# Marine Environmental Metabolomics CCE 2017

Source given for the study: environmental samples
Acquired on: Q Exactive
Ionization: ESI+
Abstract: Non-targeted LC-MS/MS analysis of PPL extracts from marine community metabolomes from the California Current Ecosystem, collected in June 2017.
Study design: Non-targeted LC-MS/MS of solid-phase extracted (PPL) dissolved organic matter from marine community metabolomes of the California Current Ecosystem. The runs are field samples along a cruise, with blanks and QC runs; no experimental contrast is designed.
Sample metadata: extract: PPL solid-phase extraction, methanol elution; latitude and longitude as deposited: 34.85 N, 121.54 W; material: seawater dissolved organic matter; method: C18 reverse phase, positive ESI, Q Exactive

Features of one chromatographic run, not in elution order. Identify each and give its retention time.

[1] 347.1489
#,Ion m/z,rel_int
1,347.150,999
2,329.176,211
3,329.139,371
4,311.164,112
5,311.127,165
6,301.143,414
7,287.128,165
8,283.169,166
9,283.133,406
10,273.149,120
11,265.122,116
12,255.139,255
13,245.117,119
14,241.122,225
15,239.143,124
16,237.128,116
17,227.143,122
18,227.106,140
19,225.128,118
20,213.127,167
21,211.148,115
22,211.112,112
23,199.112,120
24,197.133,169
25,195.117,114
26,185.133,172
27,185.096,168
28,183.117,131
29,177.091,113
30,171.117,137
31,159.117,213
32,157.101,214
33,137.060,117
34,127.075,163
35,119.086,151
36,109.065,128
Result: Composition C19H23O6+; not identified further. Elutes at 5.2 min.
Peak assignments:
  109.065: C7H9O+
  119.086: C9H11+
  127.075: C7H11O2+
  137.060: C8H9O2+
  159.117: C12H15+
  171.117: C13H15+
  177.091: C11H13O2+
  183.117: C14H15+
  185.096: C13H13O+
  185.133: C14H17+
  195.117: C15H15+
  197.133: C15H17+
  199.112: C14H15O+
  211.112: C15H15O+
  211.148: C16H19+
  213.127: C15H17O+
  225.128: C16H17O+
  227.106: C15H15O2+
  227.143: C16H19O+
  237.128: C17H17O+
  239.143: C17H19O+
  241.122: C16H17O2+
  245.117: C15H17O3+
  255.139: C17H19O2+
  265.122: C18H17O2+
  273.149: C17H21O3+
  283.133: C18H19O3+
  287.128: C17H19O4+
  301.143: C18H21O4+
  311.127: C19H19O4+
  329.139: C19H21O5+
  347.150: C19H23O6+ precursor

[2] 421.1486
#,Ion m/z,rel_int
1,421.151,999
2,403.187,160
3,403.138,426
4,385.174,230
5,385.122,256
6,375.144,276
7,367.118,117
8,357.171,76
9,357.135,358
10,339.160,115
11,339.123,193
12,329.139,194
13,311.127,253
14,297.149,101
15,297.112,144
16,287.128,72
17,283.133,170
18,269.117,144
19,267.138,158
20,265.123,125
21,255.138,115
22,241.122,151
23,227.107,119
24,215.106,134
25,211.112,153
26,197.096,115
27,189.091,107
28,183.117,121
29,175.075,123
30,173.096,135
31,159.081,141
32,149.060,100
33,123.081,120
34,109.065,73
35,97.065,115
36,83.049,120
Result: Composition C21H25O9+; not identified further. Elutes at 4.2 min.
Peak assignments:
  83.049: C5H7O+
  97.065: C6H9O+
  109.065: C7H9O+
  123.081: C8H11O+
  149.060: C9H9O2+
  159.081: C11H11O+
  173.096: C12H13O+
  175.075: C11H11O2+
  183.117: C14H15+
  189.091: C12H13O2+
  197.096: C14H13O+
  211.112: C15H15O+
  215.106: C14H15O2+
  227.107: C15H15O2+
  241.122: C16H17O2+
  255.138: C17H19O2+
  265.123: C18H17O2+
  267.138: C18H19O2+
  269.117: C17H17O3+
  283.133: C18H19O3+
  287.128: C17H19O4+
  297.112: C18H17O4+
  297.149: C19H21O3+
  311.127: C19H19O4+
  329.139: C19H21O5+
  339.123: C20H19O5+
  357.135: C20H21O6+
  367.118: C21H19O6+
  375.144: C20H23O7+
  403.138: C21H23O8+
  421.151: C21H25O9+ precursor

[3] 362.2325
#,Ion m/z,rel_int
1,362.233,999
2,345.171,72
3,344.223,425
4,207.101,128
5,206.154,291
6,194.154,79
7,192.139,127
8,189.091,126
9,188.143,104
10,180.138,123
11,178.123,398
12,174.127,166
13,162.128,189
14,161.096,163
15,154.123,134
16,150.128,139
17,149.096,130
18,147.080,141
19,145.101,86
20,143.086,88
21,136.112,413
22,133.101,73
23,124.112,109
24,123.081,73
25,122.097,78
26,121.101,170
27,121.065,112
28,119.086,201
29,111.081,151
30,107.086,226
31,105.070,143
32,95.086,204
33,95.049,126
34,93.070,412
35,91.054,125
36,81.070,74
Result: C21H32NO4+; most likely C21H31NO4 as [M+H]+. No structure assigned. Elutes at 6.9 min.
Peak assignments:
  81.070: C6H9+
  91.054: C7H7+
  93.070: C7H9+
  95.049: C6H7O+
  95.086: C7H11+
  105.070: C8H9+
  107.086: C8H11+
  111.081: C7H11O+
  119.086: C9H11+
  121.065: C8H9O+
  121.101: C9H13+
  122.097: C8H12N+
  123.081: C8H11O+
  124.112: C8H14N+
  133.101: C10H13+
  136.112: C9H14N+
  143.086: C11H11+
  145.101: C11H13+
  147.080: C10H11O+
  149.096: C10H13O+
  150.128: C10H16N+
  154.123: C9H16NO+
  161.096: C11H13O+
  162.128: C11H16N+
  174.127: C12H16N+
  178.123: C11H16NO+
  180.138: C11H18NO+
  188.143: C13H18N+
  189.091: C12H13O2+
  192.139: C12H18NO+
  194.154: C12H20NO+
  206.154: C13H20NO+
  207.101: C12H15O3+
  344.223: C21H30NO3+
  362.233: C21H32NO4+ precursor

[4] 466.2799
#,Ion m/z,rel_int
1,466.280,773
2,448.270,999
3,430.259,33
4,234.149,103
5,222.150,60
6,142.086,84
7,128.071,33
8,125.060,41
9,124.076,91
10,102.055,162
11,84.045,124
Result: Composition C25H40NO7+; not identified further. Elutes at 7.9 min.
Peak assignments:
  84.045: C4H6NO+
  102.055: C4H8NO2+
  124.076: C7H10NO+
  125.060: C7H9O2+
  142.086: C7H12NO2+
  222.150: C13H20NO2+
  234.149: C14H20NO2+
  448.270: C25H38NO6+
  466.280: C25H40NO7+ precursor

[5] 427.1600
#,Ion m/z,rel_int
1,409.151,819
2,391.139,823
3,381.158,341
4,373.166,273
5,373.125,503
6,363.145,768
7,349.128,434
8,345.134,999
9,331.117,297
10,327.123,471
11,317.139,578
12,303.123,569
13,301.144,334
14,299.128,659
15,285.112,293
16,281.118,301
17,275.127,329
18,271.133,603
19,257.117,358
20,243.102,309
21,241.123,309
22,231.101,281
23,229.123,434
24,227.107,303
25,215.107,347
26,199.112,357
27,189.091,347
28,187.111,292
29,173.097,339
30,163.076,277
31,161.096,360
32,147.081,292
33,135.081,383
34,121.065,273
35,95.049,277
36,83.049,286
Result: C20H27O10+; most likely C20H26O10 as [M+H]+. No structure assigned. Elutes at 4.4 min.
Peak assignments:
  83.049: C5H7O+
  95.049: C6H7O+
  121.065: C8H9O+
  135.081: C9H11O+
  147.081: C10H11O+
  161.096: C11H13O+
  163.076: C10H11O2+
  173.097: C12H13O+
  187.111: C13H15O+
  189.091: C12H13O2+
  199.112: C14H15O+
  215.107: C14H15O2+
  227.107: C15H15O2+
  229.123: C15H17O2+
  231.101: C14H15O3+
  241.123: C16H17O2+
  243.102: C15H15O3+
  257.117: C16H17O3+
  271.133: C17H19O3+
  275.127: C16H19O4+
  281.118: C18H17O3+
  285.112: C17H17O4+
  299.128: C18H19O4+
  301.144: C18H21O4+
  303.123: C17H19O5+
  317.139: C18H21O5+
  327.123: C19H19O5+
  331.117: C18H19O6+
  345.134: C19H21O6+
  349.128: C18H21O7+
  363.145: C19H23O7+
  391.139: C20H23O8+
  409.151: C20H25O9+

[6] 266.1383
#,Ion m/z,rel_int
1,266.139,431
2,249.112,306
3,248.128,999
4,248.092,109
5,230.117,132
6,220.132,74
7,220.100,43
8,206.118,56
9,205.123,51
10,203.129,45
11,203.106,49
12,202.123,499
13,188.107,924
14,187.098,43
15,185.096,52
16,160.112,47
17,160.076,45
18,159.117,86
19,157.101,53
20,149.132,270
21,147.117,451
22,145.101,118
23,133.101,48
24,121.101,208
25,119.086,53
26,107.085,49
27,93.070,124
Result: Composition C14H20NO4+; not identified further. Elutes at 5.0 min.
Peak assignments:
  93.070: C7H9+
  107.085: C8H11+
  119.086: C9H11+
  121.101: C9H13+
  133.101: C10H13+
  145.101: C11H13+
  147.117: C11H15+
  149.132: C11H17+
  159.117: C12H15+
  160.076: C10H10NO+
  160.112: C11H14N+
  185.096: C13H13O+
  188.107: C12H14NO+
  202.123: C13H16NO+
  203.106: C13H15O2+
  205.123: C13H17O2+
  206.118: C12H16NO2+
  220.132: C13H18NO2+
  230.117: C14H16NO2+
  248.128: C14H18NO3+
  249.112: C14H17O4+
  266.139: C14H20NO4+ precursor

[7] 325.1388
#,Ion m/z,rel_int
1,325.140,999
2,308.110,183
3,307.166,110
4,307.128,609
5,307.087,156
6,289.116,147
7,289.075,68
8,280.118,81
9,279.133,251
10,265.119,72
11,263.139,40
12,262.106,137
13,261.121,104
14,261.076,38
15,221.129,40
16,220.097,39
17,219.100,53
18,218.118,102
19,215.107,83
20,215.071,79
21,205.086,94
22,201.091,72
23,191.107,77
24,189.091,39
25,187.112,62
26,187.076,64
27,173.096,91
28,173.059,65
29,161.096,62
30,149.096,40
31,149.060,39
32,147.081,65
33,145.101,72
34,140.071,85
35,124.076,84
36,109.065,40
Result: Composition C15H21N2O6+; not identified further. Elutes at 2.5 min.
Peak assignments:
  109.065: C7H9O+
  124.076: C7H10NO+
  140.071: C7H10NO2+
  145.101: C11H13+
  147.081: C10H11O+
  149.060: C9H9O2+
  149.096: C10H13O+
  161.096: C11H13O+
  173.059: C11H9O2+
  173.096: C12H13O+
  187.076: C12H11O2+
  187.112: C13H15O+
  189.091: C12H13O2+
  191.107: C12H15O2+
  201.091: C13H13O2+
  205.086: C12H13O3+
  215.071: C13H11O3+
  215.107: C14H15O2+
  218.118: C13H16NO2+
  220.097: C12H14NO3+
  221.129: C12H17N2O2+
  261.076: C14H13O5+
  263.139: C14H19N2O3+
  265.119: C13H17N2O4+
  280.118: C14H18NO5+
  307.128: C15H19N2O5+
  325.140: C15H21N2O6+ precursor

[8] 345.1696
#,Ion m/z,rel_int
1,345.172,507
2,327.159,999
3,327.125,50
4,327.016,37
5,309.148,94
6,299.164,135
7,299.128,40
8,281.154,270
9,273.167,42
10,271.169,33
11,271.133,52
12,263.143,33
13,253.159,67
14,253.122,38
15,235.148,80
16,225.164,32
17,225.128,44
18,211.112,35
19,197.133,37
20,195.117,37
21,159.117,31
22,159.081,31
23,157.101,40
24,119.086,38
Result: Composition C20H25O5+; not identified further. Elutes at 5.6 min.
Peak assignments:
  225.128: C16H17O+
  235.148: C18H19+
  253.159: C18H21O+
  271.133: C17H19O3+
  281.154: C19H21O2+
  299.128: C18H19O4+
  299.164: C19H23O3+
  309.148: C20H21O3+
  327.159: C20H23O4+
  345.172: C20H25O5+ precursor

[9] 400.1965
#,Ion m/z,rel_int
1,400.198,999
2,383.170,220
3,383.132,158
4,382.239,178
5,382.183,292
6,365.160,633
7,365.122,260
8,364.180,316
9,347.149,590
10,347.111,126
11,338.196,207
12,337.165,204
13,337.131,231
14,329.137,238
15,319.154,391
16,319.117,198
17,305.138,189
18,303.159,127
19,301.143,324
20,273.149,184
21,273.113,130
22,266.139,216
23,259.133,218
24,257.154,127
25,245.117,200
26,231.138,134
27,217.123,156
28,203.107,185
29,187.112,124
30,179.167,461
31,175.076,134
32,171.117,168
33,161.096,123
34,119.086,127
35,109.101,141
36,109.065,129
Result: Composition C19H30NO8+; not identified further. Elutes at 5.2 min.
Peak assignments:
  109.065: C7H9O+
  109.101: C8H13+
  119.086: C9H11+
  161.096: C11H13O+
  171.117: C13H15+
  175.076: C11H11O2+
  187.112: C13H15O+
  203.107: C13H15O2+
  217.123: C14H17O2+
  231.138: C15H19O2+
  257.154: C17H21O2+
  259.133: C16H19O3+
  266.139: C14H20NO4+
  273.113: C16H17O4+
  273.149: C17H21O3+
  301.143: C18H21O4+
  303.159: C18H23O4+
  305.138: C17H21O5+
  319.117: C17H19O6+
  319.154: C18H23O5+
  329.137: C19H21O5+
  337.165: C18H25O6+
  338.196: C18H28NO5+
  347.149: C19H23O6+
  365.160: C19H25O7+
  383.170: C19H27O8+
  400.198: C19H30NO8+ precursor

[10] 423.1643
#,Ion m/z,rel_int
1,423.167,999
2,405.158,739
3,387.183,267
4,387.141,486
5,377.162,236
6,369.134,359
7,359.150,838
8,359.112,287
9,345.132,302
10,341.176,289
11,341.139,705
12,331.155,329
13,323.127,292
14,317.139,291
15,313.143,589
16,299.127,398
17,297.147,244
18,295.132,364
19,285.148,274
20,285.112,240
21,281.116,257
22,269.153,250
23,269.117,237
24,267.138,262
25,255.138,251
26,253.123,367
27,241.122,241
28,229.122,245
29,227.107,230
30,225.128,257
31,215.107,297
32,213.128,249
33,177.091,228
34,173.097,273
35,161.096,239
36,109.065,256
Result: C21H27O9+; most likely C21H26O9 as [M+H]+. No structure assigned. Elutes at 4.8 min.
Peak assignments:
  109.065: C7H9O+
  161.096: C11H13O+
  173.097: C12H13O+
  177.091: C11H13O2+
  213.128: C15H17O+
  215.107: C14H15O2+
  225.128: C16H17O+
  227.107: C15H15O2+
  229.122: C15H17O2+
  241.122: C16H17O2+
  253.123: C17H17O2+
  255.138: C17H19O2+
  267.138: C18H19O2+
  269.117: C17H17O3+
  269.153: C18H21O2+
  285.112: C17H17O4+
  285.148: C18H21O3+
  299.127: C18H19O4+
  313.143: C19H21O4+
  317.139: C18H21O5+
  323.127: C20H19O4+
  331.155: C19H23O5+
  341.139: C20H21O5+
  345.132: C19H21O6+
  359.112: C19H19O7+
  359.150: C20H23O6+
  369.134: C21H21O6+
  423.167: C21H27O9+ precursor

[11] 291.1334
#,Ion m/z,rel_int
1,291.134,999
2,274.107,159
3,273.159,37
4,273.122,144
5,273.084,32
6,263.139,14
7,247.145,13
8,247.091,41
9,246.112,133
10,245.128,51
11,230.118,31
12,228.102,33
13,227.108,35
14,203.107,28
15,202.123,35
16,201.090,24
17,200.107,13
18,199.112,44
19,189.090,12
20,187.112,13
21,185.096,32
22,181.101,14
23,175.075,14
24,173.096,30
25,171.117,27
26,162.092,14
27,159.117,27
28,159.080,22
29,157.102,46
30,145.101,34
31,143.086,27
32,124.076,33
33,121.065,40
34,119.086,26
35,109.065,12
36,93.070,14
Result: Composition C15H19N2O4+; not identified further. Elutes at 3.3 min.
Peak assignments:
  93.070: C7H9+
  109.065: C7H9O+
  119.086: C9H11+
  121.065: C8H9O+
  124.076: C7H10NO+
  143.086: C11H11+
  145.101: C11H13+
  159.080: C11H11O+
  159.117: C12H15+
  162.092: C10H12NO+
  171.117: C13H15+
  173.096: C12H13O+
  175.075: C11H11O2+
  181.101: C14H13+
  185.096: C13H13O+
  187.112: C13H15O+
  189.090: C12H13O2+
  199.112: C14H15O+
  200.107: C13H14NO+
  202.123: C13H16NO+
  203.107: C13H15O2+
  228.102: C14H14NO2+
  230.118: C14H16NO2+
  246.112: C14H16NO3+
  247.145: C14H19N2O2+
  263.139: C14H19N2O3+
  274.107: C15H16NO4+
  291.134: C15H19N2O4+ precursor

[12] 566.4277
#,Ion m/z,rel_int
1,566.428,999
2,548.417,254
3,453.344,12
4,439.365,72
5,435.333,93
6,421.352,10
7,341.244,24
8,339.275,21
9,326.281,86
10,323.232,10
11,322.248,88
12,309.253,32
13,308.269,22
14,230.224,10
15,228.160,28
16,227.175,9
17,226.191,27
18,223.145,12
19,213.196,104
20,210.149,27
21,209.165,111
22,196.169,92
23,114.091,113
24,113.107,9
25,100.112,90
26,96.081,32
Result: C30H56N5O5+; most likely C30H55N5O5 as [M+H]+. No structure assigned. Elutes at 4.9 min.
Peak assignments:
  96.081: C6H10N+
  100.112: C6H14N+
  114.091: C6H12NO+
  196.169: C12H22NO+
  209.165: C12H21N2O+
  210.149: C12H20NO2+
  213.196: C12H25N2O+
  223.145: C12H19N2O2+
  226.191: C12H24N3O+
  228.160: C12H22NO3+
  308.269: C18H34N3O+
  309.253: C18H33N2O2+
  322.248: C18H32N3O2+
  326.281: C18H36N3O2+
  339.275: C18H35N4O2+
  341.244: C18H33N2O4+
  435.333: C24H43N4O3+
  439.365: C24H47N4O3+
  453.344: C24H45N4O4+
  548.417: C30H54N5O4+
  566.428: C30H56N5O5+ precursor

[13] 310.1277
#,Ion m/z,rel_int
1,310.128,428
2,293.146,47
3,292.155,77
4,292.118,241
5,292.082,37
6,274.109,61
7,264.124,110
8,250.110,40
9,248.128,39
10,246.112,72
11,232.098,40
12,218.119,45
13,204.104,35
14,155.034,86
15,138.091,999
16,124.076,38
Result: C15H20NO6+; most likely C15H19NO6 as [M+H]+. No structure assigned. Elutes at 4.1 min.
Peak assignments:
  138.091: C8H12NO+
  155.034: C7H7O4+
  246.112: C14H16NO3+
  264.124: C14H18NO4+
  292.118: C15H18NO5+
  310.128: C15H20NO6+ precursor

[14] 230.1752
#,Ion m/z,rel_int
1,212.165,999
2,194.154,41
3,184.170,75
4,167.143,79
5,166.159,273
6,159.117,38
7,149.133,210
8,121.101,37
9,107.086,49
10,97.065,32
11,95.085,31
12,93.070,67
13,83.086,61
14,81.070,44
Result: C12H24NO3+; most likely C12H23NO3 as [M+H]+. No structure assigned. Class: Fatty Acyls. Elutes at 6.6 min.
Ranked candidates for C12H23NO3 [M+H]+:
  12-amino-12-oxododecanoic acid, NC(=O)CCCCCCCCCCC(=O)O (in silico) 0.21
  none of these 0.79
Peak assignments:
  81.070: C6H9+
  83.086: C6H11+
  93.070: C7H9+
  107.086: C8H11+
  149.133: C11H17+
  166.159: C11H20N+
  167.143: C11H19O+
  184.170: C11H22NO+
  194.154: C12H20NO+
  212.165: C12H22NO2+

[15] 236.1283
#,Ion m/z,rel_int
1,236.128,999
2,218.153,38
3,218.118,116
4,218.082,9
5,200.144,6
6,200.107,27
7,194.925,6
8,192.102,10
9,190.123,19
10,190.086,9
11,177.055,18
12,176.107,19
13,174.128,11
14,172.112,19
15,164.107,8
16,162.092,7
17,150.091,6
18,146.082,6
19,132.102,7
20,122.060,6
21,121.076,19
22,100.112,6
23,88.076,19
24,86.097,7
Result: Composition C13H18NO3+; not identified further. Elutes at 0.7 min.
Peak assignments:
  86.097: C5H12N+
  88.076: C4H10NO+
  100.112: C6H14N+
  122.060: C7H8NO+
  132.102: C6H14NO2+
  146.082: C6H12NO3+
  150.091: C9H12NO+
  162.092: C10H12NO+
  164.107: C10H14NO+
  172.112: C12H14N+
  174.128: C12H16N+
  176.107: C11H14NO+
  177.055: C10H9O3+
  190.086: C11H12NO2+
  190.123: C12H16NO+
  192.102: C11H14NO2+
  200.107: C13H14NO+
  218.118: C13H16NO2+
  236.128: C13H18NO3+ precursor

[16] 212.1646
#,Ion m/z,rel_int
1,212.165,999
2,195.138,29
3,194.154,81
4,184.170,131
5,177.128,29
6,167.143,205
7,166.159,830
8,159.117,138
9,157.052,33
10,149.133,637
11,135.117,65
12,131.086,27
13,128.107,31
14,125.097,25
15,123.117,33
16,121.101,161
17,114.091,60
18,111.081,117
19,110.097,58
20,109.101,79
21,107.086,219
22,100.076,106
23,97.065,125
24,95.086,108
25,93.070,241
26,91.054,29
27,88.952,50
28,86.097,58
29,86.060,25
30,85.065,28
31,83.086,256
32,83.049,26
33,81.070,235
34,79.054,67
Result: Composition C12H22NO2+; not identified further. Elutes at 6.6 min.
Peak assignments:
  79.054: C6H7+
  81.070: C6H9+
  83.086: C6H11+
  86.097: C5H12N+
  93.070: C7H9+
  95.086: C7H11+
  97.065: C6H9O+
  100.076: C5H10NO+
  107.086: C8H11+
  109.101: C8H13+
  110.097: C7H12N+
  111.081: C7H11O+
  114.091: C6H12NO+
  121.101: C9H13+
  135.117: C10H15+
  149.133: C11H17+
  159.117: C12H15+
  166.159: C11H20N+
  167.143: C11H19O+
  184.170: C11H22NO+
  194.154: C12H20NO+
  212.165: C12H22NO2+ precursor

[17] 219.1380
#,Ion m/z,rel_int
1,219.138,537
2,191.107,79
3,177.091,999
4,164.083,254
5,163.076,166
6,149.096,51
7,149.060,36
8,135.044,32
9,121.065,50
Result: Composition C14H19O2+; not identified further. Elutes at 6.9 min.
Ranked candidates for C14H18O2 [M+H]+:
  2,2,7,7-tetramethyl-3,6-dihydrofuro[3,2-g][1]benzofuran, CC1(C)Cc2ccc3c(c2O1)OC(C)(C)C3 0.06
  3,8-dimethyl-2,3,4,7,8,9-hexahydropyrano[2,3-g]chromene, CC1COc2cc3c(cc2C1)OCC(C)C3 0.05
  2,2-dimethyl-7-(2-methylprop-2-enoxy)-3H-1-benzofuran, C=C(C)COc1cccc2c1OC(C)(C)C2 0.04
  none of these 0.85
Peak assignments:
  121.065: C8H9O+
  149.096: C10H13O+
  163.076: C10H11O2+
  164.083: C10H12O2+•
  177.091: C11H13O2+
  191.107: C12H15O2+
  219.138: C14H19O2+ precursor

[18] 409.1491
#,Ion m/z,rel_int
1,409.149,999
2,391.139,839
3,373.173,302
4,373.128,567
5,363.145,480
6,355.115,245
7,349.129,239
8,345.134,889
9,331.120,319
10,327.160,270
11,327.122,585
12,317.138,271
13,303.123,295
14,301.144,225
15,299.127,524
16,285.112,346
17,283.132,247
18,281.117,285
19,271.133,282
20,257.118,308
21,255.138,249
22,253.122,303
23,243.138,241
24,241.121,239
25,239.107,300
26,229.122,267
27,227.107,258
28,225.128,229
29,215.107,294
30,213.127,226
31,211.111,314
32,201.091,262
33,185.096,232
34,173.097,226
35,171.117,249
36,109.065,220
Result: Composition C20H25O9+; not identified further. Elutes at 4.4 min.
Peak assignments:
  109.065: C7H9O+
  171.117: C13H15+
  173.097: C12H13O+
  185.096: C13H13O+
  201.091: C13H13O2+
  211.111: C15H15O+
  213.127: C15H17O+
  215.107: C14H15O2+
  225.128: C16H17O+
  227.107: C15H15O2+
  229.122: C15H17O2+
  239.107: C16H15O2+
  243.138: C16H19O2+
  253.122: C17H17O2+
  255.138: C17H19O2+
  257.118: C16H17O3+
  271.133: C17H19O3+
  281.117: C18H17O3+
  285.112: C17H17O4+
  299.127: C18H19O4+
  301.144: C18H21O4+
  303.123: C17H19O5+
  317.138: C18H21O5+
  327.122: C19H19O5+
  345.134: C19H21O6+
  349.129: C18H21O7+
  363.145: C19H23O7+
  373.128: C20H21O7+
  391.139: C20H23O8+
  409.149: C20H25O9+ precursor
